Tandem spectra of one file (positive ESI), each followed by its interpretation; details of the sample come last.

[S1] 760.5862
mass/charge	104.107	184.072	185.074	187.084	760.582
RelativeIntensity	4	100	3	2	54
annotation	C5H14NO+	C5H15NO4P+	-	-	C42H83NO8P+ (precursor)
ID: Level 3: PC 34:1 | C42H82NO8P | [M+H]+. Only the total of carbons and double bonds is known.

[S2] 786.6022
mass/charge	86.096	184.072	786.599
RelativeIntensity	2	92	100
annotation	-	C5H15NO4P+	C44H85NO8P+ (precursor)
ID: Ion formula C44H85NO8P+; adduct and structure open. Class: Glycerophospholipids.

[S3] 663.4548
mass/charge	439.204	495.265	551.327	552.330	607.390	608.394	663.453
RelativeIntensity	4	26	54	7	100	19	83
annotation	C26H32O4P+	C30H40O4P+	C34H48O4P+	-	C38H56O4P+	-	C42H64O4P+ (precursor)
ID: [M+H]+ of Tris(2,4-di-tert-butylphenyl)phosphate (C42H63O4P); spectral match. CC(C)(C)c1ccc(OP(=O)(Oc2ccc(C(C)(C)C)cc2C(C)(C)C)Oc2ccc(C(C)(C)C)cc2C(C)(C)C)c(C(C)(C)C)c1.

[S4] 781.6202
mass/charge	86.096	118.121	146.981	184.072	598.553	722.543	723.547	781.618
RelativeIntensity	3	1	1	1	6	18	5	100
annotation	C5H12N+	C6H16NO+	C2H5NaO4P+	-	-	C40H78NNaO6P+	-	C43H87N2NaO6P+ (precursor)
ID: [M+Na]+ of SM 38:1;O2, C43H87N2O6P.

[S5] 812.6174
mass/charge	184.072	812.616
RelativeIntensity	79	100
annotation	C5H15NO4P+	C46H87NO8P+ (precursor)
ID: Ion C46H87NO8P+, likely [M+H]+ of C46H86NO8P; structure open. Class: Glycerophospholipids.

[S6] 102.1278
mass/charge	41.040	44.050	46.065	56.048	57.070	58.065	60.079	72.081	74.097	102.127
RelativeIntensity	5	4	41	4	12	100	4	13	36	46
annotation	-	C2H6N+	C2H8N+	-	C4H9+	C3H8N+	-	C4H10N+	C4H12N+	C6H16N+ (precursor)
ID: Ion formula C6H16N+; adduct and structure open. Class: Organonitrogen compounds.

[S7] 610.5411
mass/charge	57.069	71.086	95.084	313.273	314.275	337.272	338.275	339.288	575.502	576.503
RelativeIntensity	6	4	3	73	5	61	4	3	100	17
annotation	C4H9+	-	-	C19H37O3+	-	C21H37O3+	-	-	C37H67O4+	-
ID: Lipid: DG 16:0_18:2 (C37H68O5, [M+NH4]+).

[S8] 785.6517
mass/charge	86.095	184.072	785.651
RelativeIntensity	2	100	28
annotation	-	C5H15NO4P+	C45H90N2O6P+ (precursor)
ID: Lipid: SM 40:2;O2 (C45H89N2O6P, [M+H]+). Sum composition; the individual chains are not resolved.

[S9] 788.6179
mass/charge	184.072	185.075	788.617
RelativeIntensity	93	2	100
annotation	C5H15NO4P+	-	C44H87NO8P+ (precursor)
ID: Ion C44H87NO8P+, likely [M+H]+ of C44H86NO8P; structure open. Class: Glycerophospholipids.

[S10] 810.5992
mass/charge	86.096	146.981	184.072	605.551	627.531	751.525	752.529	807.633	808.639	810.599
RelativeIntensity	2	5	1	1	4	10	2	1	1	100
annotation	C5H12N+	C2H5NaO4P+	-	-	-	C41H77NaO8P+	-	-	-	C44H86NNaO8P+ (precursor)
ID: Ion formula C44H86NNaO8P+; adduct and structure open. Class: Glycerophospholipids. This ion alone may not settle the call.

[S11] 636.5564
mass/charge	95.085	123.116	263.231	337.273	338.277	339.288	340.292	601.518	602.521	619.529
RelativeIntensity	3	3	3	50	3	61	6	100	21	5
annotation	-	-	-	C21H37O3+	-	C21H39O3+	-	C39H69O4+	-	C39H71O5+
ID: DG 18:1_18:2, C39H70O5, [M+NH4]+; diacylglycerol by its class-specific fragments.

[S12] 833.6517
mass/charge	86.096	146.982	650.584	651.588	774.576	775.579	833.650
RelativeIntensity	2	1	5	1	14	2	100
annotation	C5H12N+	-	-	-	C44H82NNaO6P+	-	C47H91N2NaO6P+ (precursor)
ID: Ion C47H91N2NaO6P+, likely [M+Na]+ of C47H91N2O6P; structure open. Class: Sphingolipids.

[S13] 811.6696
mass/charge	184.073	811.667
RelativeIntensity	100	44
annotation	C5H15NO4P+	C47H92N2O6P+ (precursor)
ID: [M+H]+ of SM 42:3;O2, C47H91N2O6P.

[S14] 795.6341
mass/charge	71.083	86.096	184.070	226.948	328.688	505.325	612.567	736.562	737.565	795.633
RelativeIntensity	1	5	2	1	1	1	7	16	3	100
annotation	-	C5H12N+	-	-	-	-	-	C41H80NNaO6P+	-	C44H89N2NaO6P+ (precursor)
ID: Ion C44H89N2NaO6P+, likely [M+Na]+ of C44H89N2O6P; structure open. Class: Sphingolipids.

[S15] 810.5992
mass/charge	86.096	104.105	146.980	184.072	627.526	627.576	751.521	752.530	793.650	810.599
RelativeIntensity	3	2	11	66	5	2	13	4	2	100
annotation	C5H12N+	-	C2H5NaO4P+	-	-	-	C41H77NaO8P+	-	-	-
ID: Ion formula C44H86NNaO8P+; adduct and structure open. Class: Glycerophospholipids.

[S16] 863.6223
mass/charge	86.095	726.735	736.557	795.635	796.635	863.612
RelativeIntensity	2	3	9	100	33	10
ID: Unknown.

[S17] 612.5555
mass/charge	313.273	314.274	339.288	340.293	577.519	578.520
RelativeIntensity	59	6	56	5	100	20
annotation	C19H37O3+	-	C21H39O3+	-	C37H69O4+	-
ID: Level 3: DG 16:0_18:1 | C37H70O5 | [M+NH4]+.

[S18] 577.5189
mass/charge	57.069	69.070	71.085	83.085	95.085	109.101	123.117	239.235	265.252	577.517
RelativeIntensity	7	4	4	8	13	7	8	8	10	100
annotation	C4H9+	C5H9+	C5H11+	C6H11+	C7H11+	C8H13+	C9H15+	-	C18H33O+	C37H69O4+ (precursor)
ID: Ion formula C37H69O4+; adduct and structure open. Possibly an in-source product of S17.

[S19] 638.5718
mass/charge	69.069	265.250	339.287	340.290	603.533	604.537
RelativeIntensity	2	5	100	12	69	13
annotation	-	-	C21H39O3+	-	C39H71O4+	-
ID: Fragments are those of a diacylglycerol. Mass fits DG 18:1_18:1, C39H72O5, as [M+NH4]+.

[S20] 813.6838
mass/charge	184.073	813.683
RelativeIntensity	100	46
annotation	C5H15NO4P+	C47H94N2O6P+ (precursor)
ID: Ion C47H94N2O6P+, likely [M+H]+ of C47H93N2O6P; structure open. Class: Sphingolipids.

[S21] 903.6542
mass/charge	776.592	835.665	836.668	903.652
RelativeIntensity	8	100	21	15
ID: No confident match or formula.

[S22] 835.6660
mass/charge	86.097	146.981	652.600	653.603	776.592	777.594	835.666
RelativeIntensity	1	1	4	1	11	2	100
annotation	C5H12N+	C2H5NaO4P+	-	-	C44H84NNaO6P+	-	C47H93N2NaO6P+ (precursor)
ID: [M+Na]+ of SM 42:2;O2, C47H93N2O6P.

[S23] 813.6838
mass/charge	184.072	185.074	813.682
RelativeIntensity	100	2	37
annotation	C5H15NO4P+	-	C47H94N2O6P+ (precursor)
ID: Ion C47H94N2O6P+, likely [M+H]+ of C47H93N2O6P; structure open. Class: Sphingolipids.

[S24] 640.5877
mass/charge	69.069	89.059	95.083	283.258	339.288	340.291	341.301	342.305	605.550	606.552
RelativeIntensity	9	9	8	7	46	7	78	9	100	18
annotation	C5H9+	-	-	-	C21H39O3+	-	-	-	C39H73O4+	-
ID: diacylglycerol; DG 18:0_18:1; C39H74O5; [M+NH4]+.

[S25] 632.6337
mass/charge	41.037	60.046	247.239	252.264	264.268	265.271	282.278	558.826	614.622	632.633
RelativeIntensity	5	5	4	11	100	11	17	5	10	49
annotation	-	-	-	-	C18H34N+	-	C18H36NO+	-	C42H80NO+	C42H82NO2+ (precursor)
ID: Ion formula C42H82NO2+; adduct and structure open. Class: Sphingolipids.

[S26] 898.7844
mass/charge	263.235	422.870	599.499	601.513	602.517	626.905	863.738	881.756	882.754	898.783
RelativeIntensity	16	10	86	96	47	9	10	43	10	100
annotation	C18H31O+	-	C39H67O4+	-	-	-	-	C57H101O6+	C56H100NO6+	C57H104NO6+ (precursor)
ID: Lipid: TG 54:5 (C57H100O6, [M+NH4]+).

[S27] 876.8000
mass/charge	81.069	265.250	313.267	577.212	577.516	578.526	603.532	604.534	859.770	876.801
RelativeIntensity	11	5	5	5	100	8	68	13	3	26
annotation	-	-	-	-	C37H69O4+	-	C39H71O4+	-	-	C55H106NO6+ (precursor)
ID: Lipid: TG 52:2 (C55H102O6, [M+NH4]+).

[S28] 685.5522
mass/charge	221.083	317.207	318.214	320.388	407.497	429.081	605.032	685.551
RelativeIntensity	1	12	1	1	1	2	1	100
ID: No annotation.

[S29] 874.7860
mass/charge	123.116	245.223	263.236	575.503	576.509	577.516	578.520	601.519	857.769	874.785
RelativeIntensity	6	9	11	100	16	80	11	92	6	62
annotation	C9H15+	-	C18H31O+	C37H67O4+	-	C37H69O4+	-	C39H69O4+	-	C55H104NO6+ (precursor)
ID: Level 3: TG 52:3 | C55H100O6 | [M+NH4]+.

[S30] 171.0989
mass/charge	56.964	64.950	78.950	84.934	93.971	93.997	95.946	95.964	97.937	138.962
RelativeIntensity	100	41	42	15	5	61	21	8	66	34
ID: Unassigned.

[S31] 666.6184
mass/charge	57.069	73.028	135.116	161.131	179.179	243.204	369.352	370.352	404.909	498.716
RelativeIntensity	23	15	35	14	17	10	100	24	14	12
annotation	C4H9+	C3H5O2+	C10H15+	C12H17+	C13H23+	-	C27H45+	-	-	-
ID: [M+NH4]+ of CE 18:2, C45H76O2 (rule-based lipid annotation). Double-bond position and branching are not determined.

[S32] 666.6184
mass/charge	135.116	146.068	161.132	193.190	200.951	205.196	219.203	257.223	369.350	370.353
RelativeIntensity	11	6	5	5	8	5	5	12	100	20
annotation	C10H15+	-	C12H17+	-	-	-	-	-	C27H45+	-
ID: Level 3: CE 18:2 | C45H76O2 | [M+NH4]+.

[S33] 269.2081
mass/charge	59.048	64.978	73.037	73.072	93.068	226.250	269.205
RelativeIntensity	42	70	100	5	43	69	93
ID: Not annotated.

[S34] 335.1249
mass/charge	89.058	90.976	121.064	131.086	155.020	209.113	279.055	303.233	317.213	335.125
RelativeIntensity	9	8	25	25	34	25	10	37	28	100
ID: Unknown.

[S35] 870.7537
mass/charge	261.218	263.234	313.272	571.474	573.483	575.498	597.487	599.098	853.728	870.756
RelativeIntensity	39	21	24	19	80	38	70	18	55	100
annotation	-	-	C19H37O3+	-	C37H65O4+	-	C39H65O4+	-	C55H97O6+	C55H100NO6+ (precursor)
ID: triacylglycerol; TG 52:5; C55H96O6; [M+NH4]+.

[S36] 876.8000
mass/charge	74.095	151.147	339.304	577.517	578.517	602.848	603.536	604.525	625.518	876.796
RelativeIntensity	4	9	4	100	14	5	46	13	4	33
annotation	-	-	-	C37H69O4+	-	-	C39H71O4+	C38H70NO4+	-	C55H106NO6+ (precursor)
ID: [M+NH4]+ of TG 52:2, C55H102O6 (rule-based lipid annotation). Sum composition; the individual chains are not resolved.

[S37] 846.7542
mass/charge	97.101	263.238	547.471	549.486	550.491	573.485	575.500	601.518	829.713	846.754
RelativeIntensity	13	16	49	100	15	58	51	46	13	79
annotation	C7H13+	-	C35H63O4+	C35H65O4+	-	C37H65O4+	C37H67O4+	C39H69O4+	-	C53H100NO6+ (precursor)
ID: [M+NH4]+ of TG 50:3, C53H96O6 (rule-based lipid annotation).

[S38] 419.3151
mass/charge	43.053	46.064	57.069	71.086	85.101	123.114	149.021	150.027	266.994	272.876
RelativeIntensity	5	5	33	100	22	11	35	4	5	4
annotation	-	-	C4H9+	C5H11+	C6H13+	-	-	-	-	-
ID: Ion formula C26H43O4+; adduct and structure open. Class: Benzene and substituted derivatives. This ion alone may not settle the call.

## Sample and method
Sample origin: Homo sapiens
Mass spectrometer: 6545 Q-TOF LC/MS
Dataset: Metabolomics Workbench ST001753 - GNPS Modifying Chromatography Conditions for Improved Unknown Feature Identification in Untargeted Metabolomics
Keywords: GNPS
